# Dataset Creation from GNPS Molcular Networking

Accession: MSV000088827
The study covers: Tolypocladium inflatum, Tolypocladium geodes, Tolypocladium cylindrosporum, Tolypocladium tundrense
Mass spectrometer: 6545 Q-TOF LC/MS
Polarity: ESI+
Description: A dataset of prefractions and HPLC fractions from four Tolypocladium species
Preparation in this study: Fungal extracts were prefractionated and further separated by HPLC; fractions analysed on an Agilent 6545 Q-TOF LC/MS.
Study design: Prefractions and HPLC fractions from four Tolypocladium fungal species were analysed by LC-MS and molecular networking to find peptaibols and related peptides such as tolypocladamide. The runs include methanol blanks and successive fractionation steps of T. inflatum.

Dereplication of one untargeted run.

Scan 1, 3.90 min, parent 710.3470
[141.1062] 31 C9H14F+; [149.0182] 39 C3H5N2O5+; [185.1013] 6; [253.1063] 20; [271.1125] 20; [277.0843] 17; [610.2665] 18; [685.4891] 8; [692.3367] 40 C36H44F2N7O5+ loss of H2O; [710.3433] 100 C36H46F2N7O6+ precursor
ID: Level 4: C36H45F2N7O6 | [M+H]+.

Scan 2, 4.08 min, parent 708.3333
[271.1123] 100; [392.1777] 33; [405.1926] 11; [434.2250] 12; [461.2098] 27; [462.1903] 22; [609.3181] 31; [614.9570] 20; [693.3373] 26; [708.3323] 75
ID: C33H45F3N7O7+ fits the precursor and fragments; [M+H]+ of C33H44F3N7O7. Structure not assigned.

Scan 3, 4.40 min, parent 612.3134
[133.0842] 4; [146.0933] 4; [270.1090] 100; [271.1141] 20; [594.3028] 25 C31H41FN7O2S+ loss of H2O; [595.3053] 17 C31H42FN7O2S+•; [612.3090] 11 C31H43FN7O3S+ precursor
ID: Formula only (level 4): C31H42FN7O3S, [M+H]+.

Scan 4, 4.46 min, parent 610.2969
[70.0653] 5 C4H8N+; [165.0086] 4; [210.0942] 3; [233.1016] 10; [270.1095] 27; [289.1176] 5; [304.1151] 4; [592.2853] 13 C31H36F2N7O3+ loss of H2O; [593.2874] 5; [610.2968] 100 C31H38F2N7O4+ precursor
ID: Best formula C31H37F2N7O4 as [M+H]+; not identified further.

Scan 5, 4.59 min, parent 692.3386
[75.0541] 34; [99.0921] 12 C5H11N2+; [253.1030] 31; [423.2260] 11; [517.2319] 28; [592.2798] 13; [674.3267] 14 C38H43F3N5O3+ loss of H2O; [676.3259] 15 C38H43F3N4O4+•; [677.3986] 17; [692.3383] 100 C38H45F3N5O4+ precursor
ID: Precursor ion composition C38H45F3N5O4+; no structure assigned.
